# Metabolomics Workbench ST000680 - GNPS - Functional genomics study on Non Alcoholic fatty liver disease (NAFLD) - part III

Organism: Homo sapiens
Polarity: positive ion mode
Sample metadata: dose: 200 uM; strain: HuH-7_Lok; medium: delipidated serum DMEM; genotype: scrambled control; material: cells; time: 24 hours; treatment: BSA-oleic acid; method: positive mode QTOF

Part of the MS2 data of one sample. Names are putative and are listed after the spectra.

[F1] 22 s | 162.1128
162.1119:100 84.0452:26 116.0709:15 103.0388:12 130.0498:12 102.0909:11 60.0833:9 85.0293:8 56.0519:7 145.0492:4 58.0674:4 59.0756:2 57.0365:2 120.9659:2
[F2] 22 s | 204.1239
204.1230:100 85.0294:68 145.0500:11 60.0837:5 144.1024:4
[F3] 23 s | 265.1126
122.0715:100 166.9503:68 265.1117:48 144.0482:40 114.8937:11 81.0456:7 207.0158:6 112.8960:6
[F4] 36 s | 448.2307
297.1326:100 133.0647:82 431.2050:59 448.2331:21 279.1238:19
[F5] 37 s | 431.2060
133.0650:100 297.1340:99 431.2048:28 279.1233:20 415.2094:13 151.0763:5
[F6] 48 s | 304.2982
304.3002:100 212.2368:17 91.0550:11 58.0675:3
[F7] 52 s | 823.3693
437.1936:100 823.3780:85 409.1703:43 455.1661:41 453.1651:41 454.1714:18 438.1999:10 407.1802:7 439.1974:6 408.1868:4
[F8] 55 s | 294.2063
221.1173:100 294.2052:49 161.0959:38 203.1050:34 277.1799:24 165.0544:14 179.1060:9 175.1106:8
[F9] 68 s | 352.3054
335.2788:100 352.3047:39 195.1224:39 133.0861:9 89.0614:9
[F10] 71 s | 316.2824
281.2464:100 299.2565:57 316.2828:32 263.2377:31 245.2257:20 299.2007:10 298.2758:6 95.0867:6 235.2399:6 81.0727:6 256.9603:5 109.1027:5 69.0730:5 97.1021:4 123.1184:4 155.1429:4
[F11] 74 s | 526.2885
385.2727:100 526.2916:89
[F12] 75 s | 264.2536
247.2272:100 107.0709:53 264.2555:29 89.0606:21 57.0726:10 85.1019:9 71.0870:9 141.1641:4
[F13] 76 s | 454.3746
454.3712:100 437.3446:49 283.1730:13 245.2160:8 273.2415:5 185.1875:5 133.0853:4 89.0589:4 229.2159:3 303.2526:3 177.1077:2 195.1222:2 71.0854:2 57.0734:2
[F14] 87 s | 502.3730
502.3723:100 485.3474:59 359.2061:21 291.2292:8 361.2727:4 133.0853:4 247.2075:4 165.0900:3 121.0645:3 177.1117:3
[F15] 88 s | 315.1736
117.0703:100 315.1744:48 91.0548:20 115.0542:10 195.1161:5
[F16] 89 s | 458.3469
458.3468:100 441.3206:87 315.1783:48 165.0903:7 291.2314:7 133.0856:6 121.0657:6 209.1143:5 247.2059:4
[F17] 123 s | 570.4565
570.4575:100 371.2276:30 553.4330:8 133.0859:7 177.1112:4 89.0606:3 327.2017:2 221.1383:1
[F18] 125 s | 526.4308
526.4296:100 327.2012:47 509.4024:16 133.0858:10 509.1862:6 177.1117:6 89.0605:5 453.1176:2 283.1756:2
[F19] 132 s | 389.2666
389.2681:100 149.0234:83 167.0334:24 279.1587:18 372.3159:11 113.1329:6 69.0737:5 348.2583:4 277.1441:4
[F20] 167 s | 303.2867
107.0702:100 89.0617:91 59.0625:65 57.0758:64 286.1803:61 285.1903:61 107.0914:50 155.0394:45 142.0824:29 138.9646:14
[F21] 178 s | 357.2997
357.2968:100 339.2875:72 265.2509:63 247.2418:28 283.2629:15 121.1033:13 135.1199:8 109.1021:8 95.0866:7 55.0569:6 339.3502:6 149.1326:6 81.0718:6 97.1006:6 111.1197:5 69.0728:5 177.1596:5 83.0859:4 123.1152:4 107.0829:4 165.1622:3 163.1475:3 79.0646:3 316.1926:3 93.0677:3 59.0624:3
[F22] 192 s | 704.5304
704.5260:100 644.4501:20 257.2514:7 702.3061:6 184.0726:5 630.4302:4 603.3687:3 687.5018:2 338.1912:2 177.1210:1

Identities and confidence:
F1 (162.1128): The ion is C7H16NO3+. Class: Organonitrogen compounds.
F2 (204.1239): Assigned ions: 145.0500 C6H9O4+, 144.1024 C7H14NO2+. Level 2: Acetylcarnitine | C9H17NO4 | [M+H]+ | CC(=O)OC(CC(=O)[O-])C[N+](C)(C)C Shorthand CAR 2:0. Stereochemistry is not determined.
F3 (265.1126): The ion is C12H17N4OS+.
F4 (448.2307): C24H34NO7+; most likely C24H30O7 as [M+NH4]+. No structure assigned.
F5 (431.2060): Fragments: 297.1340 C15H21O6+, 133.0650 C9H9O+. C24H31O7+; most likely C24H30O7 as [M+H]+. No structure assigned. Confidence 0.97.
F6 (304.2982): [M]+ of C21H38N: Benzododecinium, CCCCCCCCCCCC[N+](C)(C)Cc1ccccc1, or an isomer much like it.
Possible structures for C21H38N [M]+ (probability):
  Benzododecinium, CCCCCCCCCCCC[N+](C)(C)Cc1ccccc1 0.95
  something else 0.05
F7 (823.3693): No confident match or formula.
F8 (294.2063): The ion is C17H28NO3+.
F9 (352.3054): C18H42NO5+; most likely C18H38O5 as [M+NH4]+. No structure assigned.
Possible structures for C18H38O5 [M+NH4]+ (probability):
  2-[2-[2-(2-decoxyethoxy)ethoxy]ethoxy]ethanol, CCCCCCCCCCOCCOCCOCCOCCO 0.49
  2-[2-[2-[2-(8-methylnonoxy)ethoxy]ethoxy]ethoxy]ethanol, CC(C)CCCCCCCOCCOCCOCCOCCO 0.04
  something else 0.47
F10 (316.2824): Assigned ions: 299.2565 C18H35O3+, 281.2464 C18H33O2+, 263.2377 C18H31O+. C18H38NO3+; most likely C18H34O3 as [M+NH4]+. No structure assigned. Class: Fatty Acyls. Confidence 0.97.
Possible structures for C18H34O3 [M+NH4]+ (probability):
  10-Oxooctadecanoic acid, CCCCCCCCC(=O)CCCCCCCCC(=O)O 0.19
  FA 18:1+1O, CCCCCCCCC1OC1CCCCCCCC(=O)O 0.13
  9-Oxooctadecanoic acid, CCCCCCCCCC(=O)CCCCCCCC(=O)O 0.10
  8-oxo-octadecanoic acid, CCCCCCCCCCC(=O)CCCCCCC(=O)O 0.03
  12-Oxooctadecanoic acid, CCCCCCC(=O)CCCCCCCCCCC(=O)O 0.03
  something else 0.52
F11 (526.2885): [M+H]+ of LPE 22:6, C27H44NO7P (rule-based lipid annotation). Double-bond position and branching are not determined.
F12 (264.2536): C14H34NO3+; most likely C14H30O3 as [M+NH4]+. No structure assigned. Confidence 0.93.
Possible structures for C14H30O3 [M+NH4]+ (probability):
  2-(2-decoxyethoxy)ethanol, CCCCCCCCCCOCCOCCO 0.42
  2-[2-(8-methylnonoxy)ethoxy]ethanol, CC(C)CCCCCCCOCCOCCO 0.05
  2-[2-(3-methylnonoxy)ethoxy]ethanol, CCCCCCC(C)CCOCCOCCO 0.04
  2-[2-(7-methylnonoxy)ethoxy]ethanol, CCC(C)CCCCCCOCCOCCO 0.03
  something else 0.46
F13 (454.3746): C23H52NO7+; most likely C23H48O7 as [M+NH4]+. No structure assigned.
Possible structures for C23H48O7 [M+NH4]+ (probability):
  CCCCCCCCCCCOCCOCCOCCOCCOCCOCCO 0.38
  CCCCCCCCCCOCCOCCOCCOCCOCCOCCOC 0.19
  something else 0.43
F14 (502.3730): Peaks explained: 485.3474 C27H49O7+, 359.2061 C18H31O7+, 165.0900 C10H13O2+. C27H52NO7+; most likely C27H48O7 as [M+NH4]+. No structure assigned. Confidence 0.90.
Possible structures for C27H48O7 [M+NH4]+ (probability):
  CCCCCCC(C)(C)c1ccc(OCCOCCOCCOCCOCCOCCO)cc1 0.13
  CCCCCCCCCc1ccc(OCCOCCOCCOCCOCCOCCO)cc1 0.12
  something else 0.75
F15 (315.1736): Peaks explained: 117.0703 C9H9+, 115.0542 C9H7+, 91.0548 C7H7+. Tentative composition C23H23O+. Confidence 0.78.
F16 (458.3469): C25H48NO6+; most likely C25H44O6 as [M+NH4]+. No structure assigned.
Possible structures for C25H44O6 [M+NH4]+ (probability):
  CCCCCCC(C)(C)c1ccc(OCCOCCOCCOCCOCCO)cc1 0.50
  CCCCCCCCCc1ccc(OCCOCCOCCOCCOCCO)cc1 0.06
  CCC(C)CCC(CC)c1ccc(OCCOCCOCCOCCOCCO)cc1 0.04
  CCCCCC(C)(CC)c1ccc(OCCOCCOCCOCCOCCO)cc1 0.04
  something else 0.36
F17 (570.4565): C29H64NO9+; most likely C29H60O9 as [M+NH4]+. No structure assigned. Class: Organooxygen compounds. Confidence 0.96.
Possible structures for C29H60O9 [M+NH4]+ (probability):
  CCCCCCCCCCCC(C)OCCOCCOCCOCCOCCOCCOCCOCCO 0.23
  CCCCCCCCCCCCCOCCOCCOCCOCCOCCOCCOCCOCCO 0.06
  CCCCCCC(CCCCCC)OCCOCCOCCOCCOCCOCCOCCOCCO (in silico) 0.03
  something else 0.68
F18 (526.4308): C27H60NO8+; most likely C27H56O8 as [M+NH4]+. No structure assigned.
F19 (389.2666): C24H37O4+; most likely C24H36O4 as [M+H]+. No structure assigned. Class: Benzene and substituted derivatives.
Possible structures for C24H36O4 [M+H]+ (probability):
  4-O-(2-cyclohexylethyl) 1-O-octyl benzene-1,4-dicarboxylate, CCCCCCCCOC(=O)c1ccc(C(=O)OCCC2CCCCC2)cc1 0.10
  2-hexadec-15-enoxycarbonylbenzoic acid, C=CCCCCCCCCCCCCCCOC(=O)c1ccccc1C(=O)O 0.09
  2-O-(2-ethylcyclohexyl) 1-O-octyl benzene-1,2-dicarboxylate, CCCCCCCCOC(=O)c1ccccc1C(=O)OC1CCCCC1CC 0.08
  2-O-(2-cyclohexylethyl) 1-O-octyl benzene-1,2-dicarboxylate, CCCCCCCCOC(=O)c1ccccc1C(=O)OCCC1CCCCC1 0.03
  something else 0.70
F20 (303.2867): Not annotated.
F21 (357.2997): Assigned ions: 339.2875 C21H39O3+, 283.2629 C18H35O2+, 247.2418 C18H31+, 149.1326 C11H17+, 109.1021 C8H13+, 97.1006 C7H13+. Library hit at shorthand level: MG 18:1 | C21H40O4 | [M+H]+.
F22 (704.5304): No annotation.
